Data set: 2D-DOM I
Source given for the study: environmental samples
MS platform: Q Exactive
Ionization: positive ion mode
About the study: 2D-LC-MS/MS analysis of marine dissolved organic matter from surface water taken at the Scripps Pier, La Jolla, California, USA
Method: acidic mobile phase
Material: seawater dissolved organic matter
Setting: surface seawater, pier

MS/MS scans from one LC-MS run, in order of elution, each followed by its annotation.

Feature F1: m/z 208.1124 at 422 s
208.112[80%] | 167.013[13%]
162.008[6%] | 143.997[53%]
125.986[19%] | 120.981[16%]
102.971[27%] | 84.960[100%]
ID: No confident match or formula.

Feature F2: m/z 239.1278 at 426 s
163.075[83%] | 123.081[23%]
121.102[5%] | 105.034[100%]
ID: C13H19O4+; most likely C13H18O4 as [M+H]+. No structure assigned. Class: Benzene and substituted derivatives. Confidence 0.96.
Peaks:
  m/z 105.034 C7H5O+
  m/z 121.102 C9H13+
  m/z 123.081 C8H11O+
  m/z 163.075 C10H11O2+ (loss of C3H8O2)

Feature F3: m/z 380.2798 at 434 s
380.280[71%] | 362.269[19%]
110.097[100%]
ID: Composition C22H38NO4+; not identified further. Confidence 0.98.
Peaks:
  m/z 110.097 C7H12N+
  m/z 362.269 C22H36NO3+ (loss of H2O)
  m/z 380.280 C22H38NO4+ precursor

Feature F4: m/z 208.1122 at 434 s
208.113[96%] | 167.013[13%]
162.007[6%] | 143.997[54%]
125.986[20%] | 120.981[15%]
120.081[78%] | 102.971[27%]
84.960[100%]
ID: No confident match or formula.

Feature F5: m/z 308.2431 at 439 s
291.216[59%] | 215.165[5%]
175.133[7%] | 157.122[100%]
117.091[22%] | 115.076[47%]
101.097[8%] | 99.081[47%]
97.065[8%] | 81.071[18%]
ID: C15H34NO5+; most likely C15H30O5 as [M+NH4]+. No structure assigned. Confidence 0.92.
Peaks:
  m/z 81.071 C6H9+
  m/z 97.065 C6H9O+
  m/z 99.081 C6H11O+
  m/z 101.097 C6H13O+
  m/z 115.076 C6H11O2+
  m/z 117.091 C6H13O2+
  m/z 157.122 C9H17O2+
  m/z 175.133 C9H19O3+
  m/z 215.165 C12H23O3+ (loss of C3H11NO2)
  m/z 291.216 C15H31O5+ (loss of NH3)

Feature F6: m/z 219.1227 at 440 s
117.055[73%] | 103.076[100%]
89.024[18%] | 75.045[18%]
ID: C10H19O5+; most likely C10H18O5 as [M+H]+. No structure assigned. Confidence 0.96.
Possible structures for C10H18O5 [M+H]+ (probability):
  diethyl 2-ethoxy-2-methylpropanedioate, CCOC(=O)C(C)(OCC)C(=O)OCC, p=8%
  ethyl 4,4-diethoxy-2-oxobutanoate, CCOC(=O)C(=O)CC(OCC)OCC, p=7%
  ethyl 4,4-diethoxy-3-oxobutanoate, CCOC(=O)CC(=O)C(OCC)OCC, p=4%
  other, p=81%
Peaks:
  m/z 75.045 C3H7O2+
  m/z 89.024 C3H5O3+
  m/z 103.076 C5H11O2+
  m/z 117.055 C5H9O3+

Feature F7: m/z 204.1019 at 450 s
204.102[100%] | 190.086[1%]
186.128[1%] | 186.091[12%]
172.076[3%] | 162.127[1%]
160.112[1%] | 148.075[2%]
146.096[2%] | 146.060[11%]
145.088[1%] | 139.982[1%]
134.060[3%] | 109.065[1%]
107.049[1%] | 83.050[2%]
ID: Composition C12H14NO2+; not identified further. Confidence 1.00.
Possible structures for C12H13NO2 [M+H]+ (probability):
  4-(5-hydroxy-1H-indol-3-yl)butan-2-one, CC(=O)CCc1c[nH]c2ccc(O)cc12, p=46%
  other, p=54%
Peaks:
  m/z 83.050 C5H7O+
  m/z 107.049 C7H7O+ (loss of C5H7NO)
  m/z 109.065 C7H9O+ (loss of C5H5NO)
  m/z 134.060 C8H8NO+ (loss of C4H6O)
  m/z 146.060 C9H8NO+ (loss of C3H6O)
  m/z 146.096 C10H12N+ (loss of C2H2O2)
  m/z 148.075 C9H10NO+ (loss of C3H4O)
  m/z 160.112 C11H14N+ (loss of CO2)
  m/z 172.076 C11H10NO+ (loss of CH4O)
  m/z 186.091 C12H12NO+ (loss of H2O)
  m/z 190.086 C11H12NO2+ (loss of CH2)
  m/z 204.102 C12H14NO2+ precursor

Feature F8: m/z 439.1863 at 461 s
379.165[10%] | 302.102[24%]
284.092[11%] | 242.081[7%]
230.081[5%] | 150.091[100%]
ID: Composition C24H27N2O6+; not identified further. Confidence 0.95.
Peaks:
  m/z 150.091 C9H12NO+
  m/z 230.081 C13H12NO3+
  m/z 242.081 C14H12NO3+
  m/z 284.092 C16H14NO4+
  m/z 302.102 C16H16NO5+

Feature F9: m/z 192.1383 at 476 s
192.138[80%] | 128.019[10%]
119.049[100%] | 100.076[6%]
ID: Composition C12H18NO+; not identified further. Class: Benzene and substituted derivatives. Confidence 1.00.
Peaks:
  m/z 100.076 C5H10NO+ (loss of C7H8)
  m/z 119.049 C8H7O+ (loss of C4H11N)
  m/z 192.138 C12H18NO+ precursor

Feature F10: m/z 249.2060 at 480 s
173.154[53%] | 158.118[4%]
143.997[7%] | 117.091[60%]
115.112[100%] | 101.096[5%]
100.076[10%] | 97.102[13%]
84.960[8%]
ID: C13H29O4+; most likely C13H28O4 as [M+H]+. No structure assigned. Class: Organooxygen compounds. Confidence 0.99.
Possible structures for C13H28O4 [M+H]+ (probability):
  Tri(propylene glycol) butyl ether, CCCCOCC(C)OCC(C)OCC(C)O, p=30%
  2-[2-(2-butoxypropoxy)propoxy]propan-1-ol, CCCCOC(C)COC(C)COC(C)CO, p=8%
  1-[1-(2-butoxypropoxy)propan-2-yloxy]propan-2-ol, CCCCOC(C)COCC(C)OCC(C)O, p=4%
  other, p=58%
Peaks:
  m/z 97.102 C7H13+
  m/z 101.096 C6H13O+
  m/z 115.112 C7H15O+
  m/z 117.091 C6H13O2+
  m/z 173.154 C10H21O2+ (loss of C3H8O2)

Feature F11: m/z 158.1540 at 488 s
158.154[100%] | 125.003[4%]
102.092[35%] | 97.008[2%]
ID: C9H20NO+; most likely C9H19NO as [M+H]+. No structure assigned. Confidence 0.93.
Peaks:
  m/z 102.092 C5H12NO+ (loss of C4H8)
  m/z 158.154 C9H20NO+ precursor

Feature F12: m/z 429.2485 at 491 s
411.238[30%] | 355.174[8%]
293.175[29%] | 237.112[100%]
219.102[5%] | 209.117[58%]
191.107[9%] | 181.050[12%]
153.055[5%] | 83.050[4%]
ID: Composition C22H37O8+; not identified further. Confidence 0.98.
Peaks:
  m/z 83.050 C5H7O+
  m/z 153.055 C8H9O3+
  m/z 181.050 C9H9O4+
  m/z 191.107 C12H15O2+
  m/z 209.117 C12H17O3+
  m/z 219.102 C13H15O3+
  m/z 237.112 C13H17O4+
  m/z 293.175 C17H25O4+
  m/z 411.238 C22H35O7+ (loss of H2O)

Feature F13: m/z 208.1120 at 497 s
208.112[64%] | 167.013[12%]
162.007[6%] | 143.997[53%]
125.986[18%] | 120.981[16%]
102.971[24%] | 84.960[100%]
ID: No annotation.

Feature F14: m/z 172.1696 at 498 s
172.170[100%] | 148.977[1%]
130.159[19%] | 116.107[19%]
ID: C10H22NO+; most likely C10H21NO as [M+H]+. No structure assigned. Class: Carboxylic acids and derivatives. Confidence 0.98.
Possible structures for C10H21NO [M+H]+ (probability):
  N,N-Dibutylacetamide, CCCCN(CCCC)C(C)=O, p=17%
  other, p=83%
Peaks:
  m/z 116.107 C6H14NO+ (loss of C4H8)
  m/z 130.159 C8H20N+ (loss of C2H2O)
  m/z 172.170 C10H22NO+ precursor

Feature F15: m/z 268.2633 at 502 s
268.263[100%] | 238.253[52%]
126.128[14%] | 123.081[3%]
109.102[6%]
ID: Composition C17H34NO+; not identified further. Confidence 1.00.
Peaks:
  m/z 109.102 C8H13+
  m/z 123.081 C8H11O+
  m/z 126.128 C8H16N+
  m/z 238.253 C16H32N+ (loss of CH2O)
  m/z 268.263 C17H34NO+ precursor

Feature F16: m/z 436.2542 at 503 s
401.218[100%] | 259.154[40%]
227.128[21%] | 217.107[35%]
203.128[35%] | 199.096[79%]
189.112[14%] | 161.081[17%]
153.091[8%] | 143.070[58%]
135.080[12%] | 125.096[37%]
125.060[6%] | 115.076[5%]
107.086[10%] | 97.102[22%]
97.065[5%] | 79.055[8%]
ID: C20H38NO9+; most likely C20H34O9 as [M+NH4]+. No structure assigned. Confidence 0.94.
Peaks:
  m/z 79.055 C6H7+
  m/z 97.065 C6H9O+
  m/z 97.102 C7H13+
  m/z 107.086 C8H11+
  m/z 115.076 C6H11O2+
  m/z 125.060 C7H9O2+
  m/z 125.096 C8H13O+
  m/z 135.080 C9H11O+
  m/z 143.070 C7H11O3+
  m/z 153.091 C9H13O2+
  m/z 161.081 C7H13O4+
  m/z 189.112 C9H17O4+
  m/z 199.096 C10H15O4+
  m/z 203.128 C10H19O4+
  m/z 217.107 C10H17O5+
  m/z 227.128 C12H19O4+
  m/z 259.154 C13H23O5+
  m/z 401.218 C20H33O8+ (loss of H2O + NH3)

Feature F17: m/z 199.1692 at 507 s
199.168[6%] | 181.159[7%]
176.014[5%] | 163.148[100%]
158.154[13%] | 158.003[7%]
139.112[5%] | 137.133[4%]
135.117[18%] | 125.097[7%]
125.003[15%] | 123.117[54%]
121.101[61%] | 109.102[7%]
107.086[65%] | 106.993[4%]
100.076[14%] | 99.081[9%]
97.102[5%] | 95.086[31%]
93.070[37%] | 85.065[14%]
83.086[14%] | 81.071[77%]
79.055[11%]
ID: Composition C12H23O2+; not identified further. Confidence 1.00.
Peaks:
  m/z 79.055 C6H7+
  m/z 81.071 C6H9+
  m/z 83.086 C6H11+
  m/z 85.065 C5H9O+
  m/z 93.070 C7H9+
  m/z 95.086 C7H11+
  m/z 97.102 C7H13+
  m/z 99.081 C6H11O+
  m/z 107.086 C8H11+ (loss of C4H12O2)
  m/z 109.102 C8H13+ (loss of C4H10O2)
  m/z 121.101 C9H13+ (loss of C3H10O2)
  m/z 123.117 C9H15+ (loss of C3H8O2)
  m/z 125.097 C8H13O+ (loss of C4H10O)
  m/z 135.117 C10H15+ (loss of C2H8O2)
  m/z 137.133 C10H17+ (loss of C2H6O2)
  m/z 139.112 C9H15O+ (loss of C3H8O)
  m/z 163.148 C12H19+ (loss of 2 H2O)
  m/z 181.159 C12H21O+ (loss of H2O)
  m/z 199.168 C12H23O2+ precursor

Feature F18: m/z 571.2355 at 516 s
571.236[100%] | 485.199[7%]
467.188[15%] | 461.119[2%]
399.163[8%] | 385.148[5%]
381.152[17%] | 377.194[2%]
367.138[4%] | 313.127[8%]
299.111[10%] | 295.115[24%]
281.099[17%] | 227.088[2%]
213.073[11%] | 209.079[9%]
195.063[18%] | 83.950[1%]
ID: C25H40NaO13+; most likely C25H40O13 as [M+Na]+. No structure assigned. Class: Carboxylic acids and derivatives. Confidence 0.99.
Possible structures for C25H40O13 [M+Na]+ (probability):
  COC(=O)CC(C)OC(=O)CC(C)OC(=O)CC(C)OC(=O)CC(C)OC(=O)CC(C)OC(=O)CC(C)O (in silico), p=8%
  CCC(O)C(=O)OC(CC)C(=O)OC(CC)C(=O)OC(CC)C(=O)OC(CC)C(=O)OC(CC)C(=O)OC, p=5%
  other, p=87%
Peaks:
  m/z 195.063 C8H12NaO4+
  m/z 209.079 C9H14NaO4+
  m/z 213.073 C8H14NaO5+
  m/z 281.099 C12H18NaO6+
  m/z 295.115 C13H20NaO6+
  m/z 299.111 C12H20NaO7+
  m/z 313.127 C13H22NaO7+
  m/z 367.138 C16H24NaO8+
  m/z 377.194 C19H30NaO6+
  m/z 381.152 C17H26NaO8+
  m/z 385.148 C16H26NaO9+
  m/z 399.163 C17H28NaO9+
  m/z 467.188 C21H32NaO10+
  m/z 485.199 C21H34NaO11+ (loss of C4H6O2)
  m/z 571.236 C25H40NaO13+ precursor

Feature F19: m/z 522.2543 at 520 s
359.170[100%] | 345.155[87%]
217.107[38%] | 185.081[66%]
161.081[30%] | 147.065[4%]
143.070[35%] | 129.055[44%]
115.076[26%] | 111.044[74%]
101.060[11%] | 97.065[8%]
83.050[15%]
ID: C23H40NO12+; most likely C23H36O12 as [M+NH4]+. No structure assigned. Confidence 0.99.
Peaks:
  m/z 83.050 C5H7O+
  m/z 97.065 C6H9O+
  m/z 101.060 C5H9O2+
  m/z 111.044 C6H7O2+
  m/z 115.076 C6H11O2+
  m/z 129.055 C6H9O3+
  m/z 143.070 C7H11O3+
  m/z 147.065 C6H11O4+
  m/z 161.081 C7H13O4+
  m/z 185.081 C9H13O4+
  m/z 217.107 C10H17O5+
  m/z 345.155 C16H25O8+
  m/z 359.170 C17H27O8+

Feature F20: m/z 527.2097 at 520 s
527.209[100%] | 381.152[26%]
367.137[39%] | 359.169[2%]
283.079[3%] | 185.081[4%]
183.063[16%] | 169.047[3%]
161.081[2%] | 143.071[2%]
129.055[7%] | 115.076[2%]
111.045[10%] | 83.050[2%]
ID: C23H36NaO12+; most likely C23H36O12 as [M+Na]+. No structure assigned. Confidence 0.99.
Peaks:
  m/z 83.050 C5H7O+
  m/z 111.045 C6H7O2+
  m/z 115.076 C6H11O2+
  m/z 129.055 C6H9O3+
  m/z 143.071 C7H11O3+
  m/z 161.081 C7H13O4+
  m/z 169.047 C6H10NaO4+
  m/z 183.063 C7H12NaO4+
  m/z 185.081 C9H13O4+
  m/z 283.079 C11H16NaO7+
  m/z 359.169 C15H28NaO8+
  m/z 367.137 C16H24NaO8+
  m/z 381.152 C17H26NaO8+
  m/z 527.209 C23H36NaO12+ precursor
